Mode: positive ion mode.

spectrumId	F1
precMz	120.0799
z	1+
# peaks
89.0377  4.3 = C7H5+ (loss of CH5N)
93.0694  12.0 = C7H9+ (loss of HCN)
103.0545  22.1 = C8H7+ (loss of NH3)
105.0580  3.4
120.0800  100.0 = C8H10N+ (precursor)
Interpretation: The ion is C8H10N+. May be an in-source fragment. Confidence 0.99. Retention 35 s.

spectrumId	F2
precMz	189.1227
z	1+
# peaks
84.0810  3.7
86.0566  4.2
86.0953  48.5 = C5H12N+
132.1000  100.0
133.1043  8.6
143.1163  90.8 = C7H15N2O+ (loss of CH2O2)
144.1190  3.3
171.1145  4.4
189.1228  28.8 = C8H17N2O3+ (precursor)
Interpretation: [M+H]+, C8H16N2O3, C(N)C(=O)NC(CC(C)C)C(=O)O, Gly-Leu [level 2] A positional isomer or stereoisomer could give the same spectrum. Class: Organic acids and derivatives / Carboxylic acids and derivatives. Retention 36 s.

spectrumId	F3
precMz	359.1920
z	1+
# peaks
86.0589  21.3 = C4H8NO+
86.0949  12.6
129.1008  5.6 = C6H13N2O+
143.1189  12.4
171.1153  3.8
183.1488  5.3 = C10H19N2O+
189.0870  100.0 = C7H13N2O4+
190.0900  5.1
199.1829  3.5
215.1373  4.2 = C10H19N2O3+
227.1760  3.8
244.1291  13.0 = C10H18N3O4+
247.1083  5.5 = C13H15N2O3+
357.2168  3.2
Interpretation: Ion C15H27N4O6+, likely [M+H]+ of C15H26N4O6; structure open. Likely class: Carboxylic acids and derivatives. Confidence 0.94. Retention 37 s.
Chance of each structure for C15H26N4O6 [M+H]+: 0.10 CC(C)CC(NC(=O)CN)C(=O)N1CC(O)CC1C(=O)NCC(=O)O (in silico); 0.04 CCC(C)C(NC(=O)CN)C(=O)N1CC(O)CC1C(=O)NCC(=O)O (in silico); 0.86 something else

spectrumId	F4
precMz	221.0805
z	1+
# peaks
91.0525  7.3
101.0243  7.5 = C4H5O3+
105.0631  6.8
107.0481  100.0 = C7H7O+
108.0499  11.7
133.0618  8.3
133.0832  7.0
134.0631  7.0
145.0633  11.3 = C10H9O+ (loss of C2H4O3)
147.0398  7.3
147.0804  57.8 = C10H11O+ (loss of C2H2O3)
161.0594  36.7 = C10H9O2+ (loss of C2H4O2)
175.0753  16.6 = C11H11O2+ (loss of CH2O2)
203.0705  63.5 = C12H11O3+ (loss of H2O)
Interpretation: The ion is C12H13O4+. Confidence 1.00. Retention 107 s.

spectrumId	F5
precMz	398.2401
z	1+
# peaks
84.0777  11.7
86.0596  10.7 = C4H8NO+
86.0950  100.0 = C5H12N+
87.0997  7.4
110.0723  10.6
127.0819  8.8
129.1011  20.8 = C6H13N2O+
136.0743  19.6
173.0895  10.6
199.1062  7.0 = C9H15N2O3+
199.1798  29.8 = C11H23N2O+
227.1753  23.0 = C12H23N2O2+
246.1411  10.5
389.7382  8.5
Interpretation: The ion is C18H32N5O5+. This ion alone may not settle the call. Confidence 0.94. Retention 139 s.

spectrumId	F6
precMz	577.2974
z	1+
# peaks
86.0952  17.5 = C5H12N+
120.0786  17.3
136.0743  87.2
155.0790  22.3 = C5H9N5O+•
229.1537  52.8 = C11H21N2O3+
244.1285  14.1 = C10H18N3O4+
286.1753  100.0 = C13H24N3O4+
287.1790  14.5
292.1292  45.5 = C14H18N3O4+
316.1854  19.6 = C14H26N3O5+
331.1597  14.6 = C13H23N4O6+
349.1552  18.0
575.2845  25.6
577.2986  69.3 = C27H41N6O8+ (precursor)
Interpretation: Ion C27H41N6O8+, likely [M+H]+ of C27H40N6O8; structure open. Likely class: Polypeptides. Confidence 0.98. Retention 144 s.

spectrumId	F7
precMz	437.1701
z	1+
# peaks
107.0481  5.1 = C7H7O+
237.1027  3.1 = C15H13N2O+
251.1170  3.8 = C16H15N2O+
279.1113  3.3 = C17H15N2O2+
295.1083  2.9 = C17H15N2O3+
317.1278  3.5 = C20H17N2O2+
331.1412  4.9 = C21H19N2O2+
345.1600  2.7 = C22H21N2O2+ (loss of C2H4O4)
359.1382  3.2 = C22H19N2O3+ (loss of C2H6O3)
373.1544  3.9 = C23H21N2O3+ (loss of CH2O2 + H2O)
391.1636  3.5 = C23H23N2O4+ (loss of CH2O2)
419.1600  44.0 = C24H23N2O5+ (loss of H2O)
420.1636  9.3
437.1703  100.0 = C24H25N2O6+ (precursor)
Interpretation: Ion C24H25N2O6+, likely [M+H]+ of C24H24N2O6; structure open. Confidence 0.94. Retention 171 s.

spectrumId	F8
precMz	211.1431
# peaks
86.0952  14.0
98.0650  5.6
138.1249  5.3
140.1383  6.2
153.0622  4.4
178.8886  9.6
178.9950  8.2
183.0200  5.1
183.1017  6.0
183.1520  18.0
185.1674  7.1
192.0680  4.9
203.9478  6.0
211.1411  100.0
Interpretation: Not annotated. Retention 287 s.

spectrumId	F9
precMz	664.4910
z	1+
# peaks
81.0678  3.3
95.0863  5.8 = C7H11+
97.1009  3.3
107.9643  4.0
123.1128  3.7
178.9004  3.2
254.2498  4.4
285.2459  10.9 = C20H31N+•
286.2414  3.2
523.4717  100.0 = C33H63O4+
524.4776  31.0
524.5516  5.3
525.4881  7.1 = C33H65O4+
664.4936  3.8 = C35H71NO8P+ (precursor)
Interpretation: phosphatidylethanolamine; PE 30:0; C35H70NO8P; [M+H]+. Only the total of carbons and double bonds is known. Retention 495 s.

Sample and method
Species named by the depositors: Homo sapiens
Instrument: maXis
Study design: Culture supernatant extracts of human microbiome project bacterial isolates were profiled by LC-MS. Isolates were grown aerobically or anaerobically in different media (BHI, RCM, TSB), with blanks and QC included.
Sample: medium: brain heart infusion broth; material: culture supernatant; setting: aerobic; method: C18 reverse phase, positive ESI, maXis Impact HD; strain: Klebsiella sp. OBRC7; extract: SPE, 100% methanol elution
Title: HMP cultures full set
Keywords: bacteria, cultures, gut
